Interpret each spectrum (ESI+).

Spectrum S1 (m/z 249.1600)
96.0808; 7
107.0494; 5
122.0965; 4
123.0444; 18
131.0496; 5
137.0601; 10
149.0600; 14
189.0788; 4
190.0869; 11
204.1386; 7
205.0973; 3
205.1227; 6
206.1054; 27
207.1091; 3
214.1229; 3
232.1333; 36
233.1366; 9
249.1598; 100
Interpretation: The ion is C14H21N2O2+. Estimated probability 0.99. RT = 156 s.
Annotated peaks: 249.1598 C14H21N2O2+ precursor; 232.1333 C14H18NO2+ loss of NH3; 214.1229 C14H16NO+ loss of H2O + NH3; 206.1054 C11H14N2O2+•; 205.1227 C13H17O2+ loss of CH4N2; 205.0973 C11H13N2O2+ loss of C3H8; 204.1386 C13H18NO+ loss of CH3NO; 190.0869 C11H12NO2+ loss of C3H9N; 189.0788 C11H11NO2+•; 149.0600 C9H9O2+; 137.0601 C8H9O2+; 131.0496 C9H7O+; 123.0444 C7H7O2+; 122.0965 C8H12N+; 107.0494 C7H7O+; 96.0808 C6H10N+

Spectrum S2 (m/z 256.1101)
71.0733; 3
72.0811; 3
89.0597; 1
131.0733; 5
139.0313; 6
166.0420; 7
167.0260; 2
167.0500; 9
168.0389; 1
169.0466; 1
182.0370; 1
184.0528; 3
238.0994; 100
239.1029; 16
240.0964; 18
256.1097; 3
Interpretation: [M+H]+ of Radafaxine (C13H18ClNO2); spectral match. CC1NC(C)(C)COC1(O)c1cccc(Cl)c1 Alternative with the same formula: hydroxybupropion (CC(NC(C)(C)CO)C(=O)c1cccc(Cl)c1). Class: Oxazinanes. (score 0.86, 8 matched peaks). RT = 158 s.
Annotated peaks: 256.1097 C13H19ClNO2+ precursor; 238.0994 C13H17ClNO+ loss of H2O; 184.0528 C9H11ClNO+ loss of C4H8O; 182.0370 C9H9ClNO+ loss of C4H10O; 167.0260 C9H8ClO+ loss of C4H11NO; 166.0420 C9H9ClN+ loss of C4H10O2; 139.0313 C8H8Cl+; 72.0811 C4H10N+

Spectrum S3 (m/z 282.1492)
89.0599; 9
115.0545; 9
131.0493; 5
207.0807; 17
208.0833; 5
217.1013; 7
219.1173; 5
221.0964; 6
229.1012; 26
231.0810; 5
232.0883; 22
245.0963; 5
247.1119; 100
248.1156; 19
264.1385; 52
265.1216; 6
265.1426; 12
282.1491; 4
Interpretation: C18H20NO2+; most likely C18H19NO2 as [M+H]+. No structure assigned. Estimated probability 0.86. RT = 159 s.
Annotated peaks: 282.1491 C18H20NO2+ precursor; 264.1385 C18H18NO+ loss of H2O; 247.1119 C18H15O+ loss of H2O + NH3; 232.0883 C17H12O+•; 229.1012 C18H13+ loss of 2 H2O + NH3; 221.0964 C16H13O+ loss of C2H7NO; 219.1173 C17H15+ loss of CH5NO2; 217.1013 C17H13+ loss of CH7NO2; 207.0807 C15H11O+ loss of C3H9NO; 131.0493 C9H7O+; 115.0545 C9H7+

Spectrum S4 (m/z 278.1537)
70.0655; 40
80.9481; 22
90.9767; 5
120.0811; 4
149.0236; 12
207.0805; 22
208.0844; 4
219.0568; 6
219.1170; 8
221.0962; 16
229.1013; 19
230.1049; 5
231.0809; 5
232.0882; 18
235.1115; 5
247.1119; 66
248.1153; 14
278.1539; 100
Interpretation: C19H20NO+; most likely C19H19NO as [M+H]+. No structure assigned. Likely class: Dibenzocycloheptenes. Estimated probability 0.96. RT = 161 s.
Annotated peaks: 278.1539 C19H20NO+ precursor; 247.1119 C18H15O+ loss of CH5N; 235.1115 C17H15O+ loss of C2H5N; 232.0882 C17H12O+•; 229.1013 C18H13+ loss of CH7NO; 221.0962 C16H13O+ loss of C3H7N; 219.1170 C17H15+ loss of C2H5NO; 207.0805 C15H11O+ loss of C4H9N; 120.0811 C8H10N+; 70.0655 C4H8N+

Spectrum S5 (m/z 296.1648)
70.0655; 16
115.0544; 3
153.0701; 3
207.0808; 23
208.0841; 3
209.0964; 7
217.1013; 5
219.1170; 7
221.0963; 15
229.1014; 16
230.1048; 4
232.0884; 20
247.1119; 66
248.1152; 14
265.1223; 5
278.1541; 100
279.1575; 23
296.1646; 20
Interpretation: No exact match. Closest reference: E-10-Hydroxynortriptyline, CNCCC=C1c2ccccc2CC(O)c2ccccc21 ([M+H]+ 280.1696), shifted by +15.9949 (+O). Ion C19H22NO2+, neutral C19H21NO2. Probably an extra oxygen (hydroxylated or oxidized form); the site is not known. The formula is firmer than the structure. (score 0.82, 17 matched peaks). RT = 163 s.
Annotated peaks: 296.1646 C19H22NO2+ precursor; 278.1541 C19H20NO+ loss of H2O; 247.1119 C18H15O+ loss of CH7NO; 232.0884 C17H12O+•; 229.1014 C18H13+ loss of CH9NO2; 221.0963 C16H13O+ loss of C3H9NO; 219.1170 C17H15+ loss of C2H7NO2; 209.0964 C15H13O+ loss of C4H9NO; 207.0808 C15H11O+ loss of C4H11NO; 153.0701 C12H9+; 115.0544 C9H7+; 70.0655 C4H8N+

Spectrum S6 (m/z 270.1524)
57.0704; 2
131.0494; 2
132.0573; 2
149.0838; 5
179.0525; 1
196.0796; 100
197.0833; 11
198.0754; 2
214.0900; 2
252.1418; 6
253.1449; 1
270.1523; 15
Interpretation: C14H24NO2S+; most likely C14H23NO2S as [M+H]+. No structure assigned. Estimated probability 1.00. RT = 163 s.
Annotated peaks: 270.1523 C14H24NO2S+ precursor; 252.1418 C14H22NOS+ loss of H2O; 196.0796 C10H14NOS+ loss of C4H10O
Candidates for C14H23NO2S [M+H]+, with the chance of each: CSc1cc(C(O)C(C)NC(C)(C)C)ccc1O (in silico): 0.13; other: 0.87

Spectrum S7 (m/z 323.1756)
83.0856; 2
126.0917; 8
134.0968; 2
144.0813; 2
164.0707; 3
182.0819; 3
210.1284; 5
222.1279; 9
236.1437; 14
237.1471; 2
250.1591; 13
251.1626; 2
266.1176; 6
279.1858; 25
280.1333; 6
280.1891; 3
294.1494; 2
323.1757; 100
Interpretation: [M+H]+ of C20H22N2O2. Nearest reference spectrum Apovincaminic acid, CCC12C=C(C(=O)O)n3c4c(c5ccccc53)CCN(CCC1)C42; the fit is partial, so an isomer is as likely. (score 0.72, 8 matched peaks). RT = 164 s.
Annotated peaks: 323.1757 C20H23N2O2+ precursor; 280.1333 C18H18NO2+ loss of C2H5N; 279.1858 C19H23N2+ loss of CO2; 266.1176 C17H16NO2+ loss of C3H7N; 250.1591 C18H20N+ loss of C2H3NO2; 236.1437 C17H18N+ loss of C3H5NO2; 222.1279 C16H16N+; 210.1284 C15H16N+; 134.0968 C9H12N+

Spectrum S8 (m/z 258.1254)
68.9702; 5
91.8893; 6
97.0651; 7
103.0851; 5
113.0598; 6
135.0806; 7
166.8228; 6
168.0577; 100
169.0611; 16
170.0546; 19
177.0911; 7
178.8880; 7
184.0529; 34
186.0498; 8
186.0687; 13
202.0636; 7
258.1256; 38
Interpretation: C13H21ClNO2+; most likely C13H20ClNO2 as [M+H]+. No structure assigned. Likely class: Benzene and substituted derivatives. Estimated probability 0.90. RT = 166 s.
Annotated peaks: 258.1256 C13H21ClNO2+ precursor; 202.0636 C9H13ClNO2+ loss of C4H8; 186.0687 C9H13ClNO+ loss of C4H8O; 184.0529 C9H11ClNO+ loss of C4H10O; 168.0577 C9H11ClN+ loss of C4H10O2; 135.0806 C9H11O+; 113.0598 C6H9O2+; 97.0651 C6H9O+
Candidates for C13H20ClNO2 [M+H]+, with the chance of each: CC(NC(C)(C)CO)C(O)c1ccc(Cl)cc1: 0.24; CC(NC(C)(C)CO)C(O)c1cccc(Cl)c1: 0.14; other: 0.62

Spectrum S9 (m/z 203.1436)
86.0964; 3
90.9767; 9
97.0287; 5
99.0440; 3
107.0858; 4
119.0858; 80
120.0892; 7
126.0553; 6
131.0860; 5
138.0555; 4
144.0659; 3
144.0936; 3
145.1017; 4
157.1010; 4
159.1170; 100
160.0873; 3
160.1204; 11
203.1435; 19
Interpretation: The ion is C14H19O+. Estimated probability 0.99. RT = 168 s.
Annotated peaks: 203.1435 C14H19O+ precursor; 159.1170 C12H15+ loss of C2H4O; 131.0860 C10H11+ loss of C4H8O; 119.0858 C9H11+ loss of C5H8O; 107.0858 C8H11+ loss of C6H8O

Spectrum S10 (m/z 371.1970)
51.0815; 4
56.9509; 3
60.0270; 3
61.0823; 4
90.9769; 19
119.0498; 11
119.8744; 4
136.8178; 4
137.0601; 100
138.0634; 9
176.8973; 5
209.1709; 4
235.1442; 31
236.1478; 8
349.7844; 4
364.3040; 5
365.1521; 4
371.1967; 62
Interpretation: The ion is C21H27N2O4+. Estimated probability 0.95. RT = 170 s.
Annotated peaks: 371.1967 C21H27N2O4+ precursor; 235.1442 C13H19N2O2+; 137.0601 C8H9O2+; 119.0498 C8H7O+

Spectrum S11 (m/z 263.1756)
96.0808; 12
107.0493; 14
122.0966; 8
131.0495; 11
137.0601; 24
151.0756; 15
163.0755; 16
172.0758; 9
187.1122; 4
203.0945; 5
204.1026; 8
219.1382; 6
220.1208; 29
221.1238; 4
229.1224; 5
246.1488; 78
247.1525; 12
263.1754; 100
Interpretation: The ion is C15H23N2O2+. Estimated probability 0.97. RT = 173 s.
Annotated peaks: 263.1754 C15H23N2O2+ precursor; 246.1488 C15H20NO2+ loss of NH3; 220.1208 C12H16N2O2+•; 219.1382 C14H19O2+ loss of CH4N2; 204.1026 C12H14NO2+ loss of C3H9N; 187.1122 C13H15O+ loss of C2H8N2O; 163.0755 C10H11O2+; 151.0756 C9H11O2+; 137.0601 C8H9O2+; 131.0495 C9H7O+; 122.0966 C8H12N+; 107.0493 C7H7O+; 96.0808 C6H10N+
Candidates for C15H22N2O2 [M+H]+, with the chance of each: COc1cc(C(C#N)(CCCN)C(C)C)ccc1O (in silico): 0.07; COc1ccc(C(C#N)(CCCN)C(C)C)cc1O (in silico): 0.05; other: 0.88

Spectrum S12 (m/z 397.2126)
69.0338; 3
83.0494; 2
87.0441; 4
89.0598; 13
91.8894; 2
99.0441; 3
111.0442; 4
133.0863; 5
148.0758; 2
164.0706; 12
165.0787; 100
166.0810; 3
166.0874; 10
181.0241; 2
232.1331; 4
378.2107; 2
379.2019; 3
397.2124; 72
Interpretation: Tentative composition C23H29N2O4+. Estimated probability 0.60. RT = 174 s.
Annotated peaks: 397.2124 C23H29N2O4+ precursor; 166.0874 C9H12NO2+; 165.0787 C9H11NO2+•; 164.0706 C9H10NO2+

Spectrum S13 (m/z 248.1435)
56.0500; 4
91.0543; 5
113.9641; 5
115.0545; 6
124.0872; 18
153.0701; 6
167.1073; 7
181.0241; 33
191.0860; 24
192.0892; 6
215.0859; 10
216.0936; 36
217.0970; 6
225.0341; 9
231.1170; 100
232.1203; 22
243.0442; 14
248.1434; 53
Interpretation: The ion is C18H18N+. Estimated probability 0.94. RT = 174 s.
Annotated peaks: 248.1434 C18H18N+ precursor; 231.1170 C18H15+ loss of NH3; 216.0936 C17H12+•; 191.0860 C15H11+ loss of C3H7N; 153.0701 C12H9+ loss of C6H9N; 115.0545 C9H7+; 91.0543 C7H7+; 56.0500 C3H6N+

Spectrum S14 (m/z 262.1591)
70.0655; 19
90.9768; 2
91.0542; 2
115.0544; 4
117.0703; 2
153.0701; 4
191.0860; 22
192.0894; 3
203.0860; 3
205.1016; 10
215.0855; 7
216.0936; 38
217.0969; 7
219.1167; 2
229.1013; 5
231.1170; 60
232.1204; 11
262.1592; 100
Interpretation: The ion is C19H20N+. Likely class: Dibenzocycloheptenes. Estimated probability 1.00. RT = 178 s.
Annotated peaks: 262.1592 C19H20N+ precursor; 231.1170 C18H15+ loss of CH5N; 216.0936 C17H12+•; 205.1016 C16H13+ loss of C3H7N; 203.0860 C16H11+ loss of C3H9N; 191.0860 C15H11+ loss of C4H9N; 153.0701 C12H9+; 115.0544 C9H7+; 70.0655 C4H8N+

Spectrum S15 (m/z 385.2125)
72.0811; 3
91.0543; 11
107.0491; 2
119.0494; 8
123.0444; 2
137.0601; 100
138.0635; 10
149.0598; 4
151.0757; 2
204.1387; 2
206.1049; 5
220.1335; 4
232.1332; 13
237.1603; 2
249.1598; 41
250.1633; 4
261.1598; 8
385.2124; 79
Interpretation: The ion is C22H29N2O4+. Estimated probability 0.99. RT = 180 s.
Annotated peaks: 385.2124 C22H29N2O4+ precursor; 261.1598 C15H21N2O2+; 249.1598 C14H21N2O2+; 232.1332 C14H18NO2+; 137.0601 C8H9O2+; 119.0494 C8H7O+; 91.0543 C7H7+

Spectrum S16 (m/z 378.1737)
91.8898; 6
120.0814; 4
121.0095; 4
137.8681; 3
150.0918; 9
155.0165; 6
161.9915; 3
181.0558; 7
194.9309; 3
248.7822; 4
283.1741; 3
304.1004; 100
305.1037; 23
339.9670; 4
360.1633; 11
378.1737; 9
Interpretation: C20H28NO4S+; most likely C20H27NO4S as [M+H]+. No structure assigned. Estimated probability 0.93. RT = 182 s.
Annotated peaks: 378.1737 C20H28NO4S+ precursor; 360.1633 C20H26NO3S+ loss of H2O; 304.1004 C16H18NO3S+ loss of C4H10O; 155.0165 C7H7O2S+; 150.0918 C9H12NO+; 120.0814 C8H10N+

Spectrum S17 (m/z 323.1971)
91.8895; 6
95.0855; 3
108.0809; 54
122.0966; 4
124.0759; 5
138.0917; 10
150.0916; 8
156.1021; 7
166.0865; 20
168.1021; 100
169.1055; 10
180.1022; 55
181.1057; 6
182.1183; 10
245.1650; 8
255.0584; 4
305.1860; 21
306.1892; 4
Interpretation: Tentative composition C17H27N2O4+. Estimated probability 0.64. RT = 182 s.
Annotated peaks: 305.1860 C17H25N2O3+ loss of H2O; 245.1650 C15H21N2O+ loss of C2H6O3; 182.1183 C10H16NO2+; 180.1022 C10H14NO2+; 168.1021 C9H14NO2+; 166.0865 C9H12NO2+; 156.1021 C8H14NO2+; 150.0916 C9H12NO+; 138.0917 C8H12NO+; 124.0759 C7H10NO+; 122.0966 C8H12N+; 108.0809 C7H10N+

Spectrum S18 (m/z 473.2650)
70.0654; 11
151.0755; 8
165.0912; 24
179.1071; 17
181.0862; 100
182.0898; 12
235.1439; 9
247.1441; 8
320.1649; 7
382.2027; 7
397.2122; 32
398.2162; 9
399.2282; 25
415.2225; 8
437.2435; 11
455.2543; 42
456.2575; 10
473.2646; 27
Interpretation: C26H37N2O6+; most likely C26H36N2O6 as [M+H]+. No structure assigned. Likely class: Benzene and substituted derivatives. Estimated probability 0.81. RT = 183 s.
Annotated peaks: 473.2646 C26H37N2O6+ precursor; 455.2543 C26H35N2O5+ loss of H2O; 437.2435 C26H33N2O4+ loss of 2 H2O; 415.2225 C23H31N2O5+ loss of C3H6O; 399.2282 C23H31N2O4+ loss of C3H6O2; 397.2122 C23H29N2O4+ loss of C3H8O2; 382.2027 C23H28NO4+ loss of C3H9NO2; 247.1441 C14H19N2O2+; 235.1439 C13H19N2O2+; 181.0862 C10H13O3+; 179.1071 C11H15O2+; 165.0912 C10H13O2+; 151.0755 C9H11O2+; 70.0654 C4H8N+

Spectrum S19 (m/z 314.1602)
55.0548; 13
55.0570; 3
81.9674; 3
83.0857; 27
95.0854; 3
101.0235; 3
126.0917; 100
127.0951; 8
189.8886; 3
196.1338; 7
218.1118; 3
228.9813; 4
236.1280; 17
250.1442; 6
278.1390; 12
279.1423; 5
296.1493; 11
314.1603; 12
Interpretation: The ion is C15H24NO6+. Likely class: Carboxylic acids and derivatives. Estimated probability 0.97. RT = 186 s.
Annotated peaks: 314.1603 C15H24NO6+ precursor; 296.1493 C15H22NO5+ loss of H2O; 278.1390 C15H20NO4+ loss of 2 H2O; 250.1442 C14H20NO3+ loss of CH2O2 + H2O; 236.1280 C13H18NO3+ loss of C2H6O3; 196.1338 C11H18NO2+; 126.0917 C7H12NO+; 83.0857 C6H11+; 55.0548 C4H7+

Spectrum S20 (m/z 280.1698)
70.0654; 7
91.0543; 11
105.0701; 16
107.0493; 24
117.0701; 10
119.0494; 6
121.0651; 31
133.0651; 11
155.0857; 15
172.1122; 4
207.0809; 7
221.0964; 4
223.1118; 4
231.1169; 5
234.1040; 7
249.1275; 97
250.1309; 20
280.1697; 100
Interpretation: The ion is C19H22NO+. Likely class: Dibenzocycloheptenes. Estimated probability 1.00. RT = 188 s.
Annotated peaks: 280.1697 C19H22NO+ precursor; 249.1275 C18H17O+ loss of CH5N; 231.1169 C18H15+ loss of CH7NO; 223.1118 C16H15O+ loss of C3H7N; 221.0964 C16H13O+ loss of C3H9N; 207.0809 C15H11O+ loss of C4H11N; 155.0857 C12H11+; 133.0651 C9H9O+; 121.0651 C8H9O+; 119.0494 C8H7O+; 117.0701 C9H9+; 107.0493 C7H7O+; 105.0701 C8H9+; 91.0543 C7H7+; 70.0654 C4H8N+

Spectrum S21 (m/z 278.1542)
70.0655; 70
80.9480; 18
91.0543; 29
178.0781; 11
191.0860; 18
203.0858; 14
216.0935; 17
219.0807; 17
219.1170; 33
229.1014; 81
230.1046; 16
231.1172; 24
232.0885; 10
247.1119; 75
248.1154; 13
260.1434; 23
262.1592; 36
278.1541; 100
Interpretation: C19H20NO+; most likely C19H19NO as [M+H]+. No structure assigned. Estimated probability 0.91. RT = 195 s.
Annotated peaks: 278.1541 C19H20NO+ precursor; 260.1434 C19H18N+ loss of H2O; 247.1119 C18H15O+ loss of CH5N; 232.0885 C17H12O+•; 231.1172 C18H15+ loss of CH5NO; 229.1014 C18H13+ loss of CH7NO; 219.1170 C17H15+ loss of C2H5NO; 219.0807 C16H11O+ loss of C3H9N; 216.0935 C17H12+•; 203.0858 C16H11+ loss of C3H9NO; 191.0860 C15H11+ loss of C4H9NO; 178.0781 C14H10+•; 91.0543 C7H7+; 70.0655 C4H8N+
Candidates for C19H19NO [M+H]+, with the chance of each: CNCCC=C1c2ccccc2C2OC2c2ccccc21 (in silico): 0.10; CNCCC=C1c2ccccc2CC(=O)c2ccccc21 (in silico): 0.04; other: 0.86

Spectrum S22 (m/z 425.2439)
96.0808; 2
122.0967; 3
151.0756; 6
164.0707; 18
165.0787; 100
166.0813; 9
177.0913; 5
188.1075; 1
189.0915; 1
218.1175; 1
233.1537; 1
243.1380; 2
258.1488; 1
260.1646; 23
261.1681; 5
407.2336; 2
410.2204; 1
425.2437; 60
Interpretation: Tentative composition C25H33N2O4+. Estimated probability 0.70. RT = 200 s.
Annotated peaks: 425.2437 C25H33N2O4+ precursor; 260.1646 C16H22NO2+; 177.0913 C11H13O2+; 165.0787 C9H11NO2+•; 164.0707 C9H10NO2+; 151.0756 C9H11O2+

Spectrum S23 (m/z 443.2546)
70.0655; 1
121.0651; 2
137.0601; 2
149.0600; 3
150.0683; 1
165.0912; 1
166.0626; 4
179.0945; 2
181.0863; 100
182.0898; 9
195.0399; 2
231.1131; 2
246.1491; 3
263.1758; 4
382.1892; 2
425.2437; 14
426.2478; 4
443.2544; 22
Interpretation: Tentative composition C25H35N2O5+. Estimated probability 0.76. RT = 203 s.
Annotated peaks: 443.2544 C25H35N2O5+ precursor; 425.2437 C25H33N2O4+ loss of H2O; 263.1758 C15H23N2O2+; 181.0863 C10H13O3+

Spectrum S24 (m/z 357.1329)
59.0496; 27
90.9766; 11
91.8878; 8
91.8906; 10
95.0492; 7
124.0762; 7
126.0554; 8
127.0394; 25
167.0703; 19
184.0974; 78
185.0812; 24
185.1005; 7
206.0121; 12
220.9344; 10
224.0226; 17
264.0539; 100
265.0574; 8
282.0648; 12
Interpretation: Formula C12H21NO8S, ion [M+NH4]+. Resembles topiramate (CC1(C)OC2COC3(COS(N)(=O)=O)OC(C)(C)OC3C2O1) but not peak for peak; possibly an isomer. (Organoheterocyclic compounds > Dioxolopyrans). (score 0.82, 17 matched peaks). RT = 204 s.
Annotated peaks: 282.0648 C9H16NO7S+ loss of C3H9NO; 264.0539 C9H14NO6S+ loss of C3H11NO2; 224.0226 C6H10NO6S+; 185.0812 C9H13O4+; 184.0974 C9H14NO3+; 167.0703 C9H11O3+; 127.0394 C6H7O3+; 126.0554 C6H8NO2+; 124.0762 C7H10NO+; 95.0492 C6H7O+; 59.0496 C3H7O+

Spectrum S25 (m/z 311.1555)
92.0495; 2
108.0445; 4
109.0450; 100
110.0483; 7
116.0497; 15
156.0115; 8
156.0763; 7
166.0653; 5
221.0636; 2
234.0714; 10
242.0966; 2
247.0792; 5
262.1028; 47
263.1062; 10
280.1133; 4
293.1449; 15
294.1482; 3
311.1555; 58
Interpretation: Formula C19H19FN2O, ion [M+H]+. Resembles N-desmethyl-citalopram (CNCCCC1(c2ccc(F)cc2)OCc2cc(C#N)ccc21) but not peak for peak; possibly an isomer. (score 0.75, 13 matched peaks). RT = 205 s.
Annotated peaks: 311.1555 C19H20FN2O+ precursor; 293.1449 C19H18FN2+ loss of H2O; 262.1028 C18H13FN+ loss of CH7NO; 234.0714 C16H9FN+ loss of C3H11NO; 166.0653 C12H8N+; 109.0450 C7H6F+

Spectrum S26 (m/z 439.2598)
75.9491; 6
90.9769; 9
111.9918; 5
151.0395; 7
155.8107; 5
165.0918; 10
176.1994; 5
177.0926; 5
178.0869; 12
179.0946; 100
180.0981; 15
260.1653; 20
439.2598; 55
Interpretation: The ion is C26H35N2O4+. This ion alone may not settle the call. Estimated probability 0.93. RT = 207 s.
Annotated peaks: 439.2598 C26H35N2O4+ precursor; 260.1653 C16H22NO2+; 179.0946 C10H13NO2+•; 178.0869 C10H12NO2+; 165.0918 C10H13O2+; 151.0395 C8H7O3+

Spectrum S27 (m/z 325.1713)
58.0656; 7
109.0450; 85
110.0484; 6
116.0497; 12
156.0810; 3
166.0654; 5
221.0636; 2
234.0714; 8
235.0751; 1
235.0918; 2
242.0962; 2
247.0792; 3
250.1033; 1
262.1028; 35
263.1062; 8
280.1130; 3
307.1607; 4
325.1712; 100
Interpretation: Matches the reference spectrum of Citalopram. Formula C20H21FN2O, ion [M+H]+, structure CN(C)CCCC1(c2ccc(F)cc2)OCc2cc(C#N)ccc21. Class: Benzenoids / Benzene and substituted derivatives. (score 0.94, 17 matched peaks). RT = 207 s.
Annotated peaks: 325.1712 C20H22FN2O+ precursor; 307.1607 C20H20FN2+ loss of H2O; 280.1130 C18H15FNO+ loss of C2H7N; 262.1028 C18H13FN+ loss of C2H9NO; 250.1033 C17H13FN+ loss of C3H9NO; 235.0918 C17H12F+ loss of C3H10N2O; 166.0654 C12H8N+; 156.0810 C11H10N+; 116.0497 C8H6N+; 109.0450 C7H6F+ fluorobenzyl; 58.0656 C3H8N+ dimethyliminium

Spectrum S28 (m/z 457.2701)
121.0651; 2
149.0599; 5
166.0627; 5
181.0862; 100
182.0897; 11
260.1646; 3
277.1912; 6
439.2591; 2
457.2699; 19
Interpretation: C26H37N2O5+; most likely C26H36N2O5 as [M+H]+. No structure assigned. Likely class: Benzene and substituted derivatives. Estimated probability 0.85. RT = 216 s.
Annotated peaks: 457.2699 C26H37N2O5+ precursor; 277.1912 C16H25N2O2+; 181.0862 C10H13O3+; 149.0599 C9H9O2+

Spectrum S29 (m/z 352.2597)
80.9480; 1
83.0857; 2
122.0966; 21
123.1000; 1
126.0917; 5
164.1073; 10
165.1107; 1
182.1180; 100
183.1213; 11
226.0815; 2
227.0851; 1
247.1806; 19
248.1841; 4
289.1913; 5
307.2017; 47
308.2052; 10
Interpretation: Tentative composition C19H34N3O3+. Estimated probability 0.82. RT = 219 s.
Annotated peaks: 307.2017 C17H27N2O3+ loss of C2H7N; 289.1913 C17H25N2O2+ loss of C2H9NO; 247.1806 C15H23N2O+; 182.1180 C10H16NO2+; 164.1073 C10H14NO+; 126.0917 C7H12NO+; 122.0966 C8H12N+

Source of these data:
Species: Homo sapiens
MS platform: Q Exactive
Preparation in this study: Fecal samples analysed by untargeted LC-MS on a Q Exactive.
Clinical group: inflammatory bowel disease
Material: feces
Study: IBD Stool Samples Metabolomics
Accession: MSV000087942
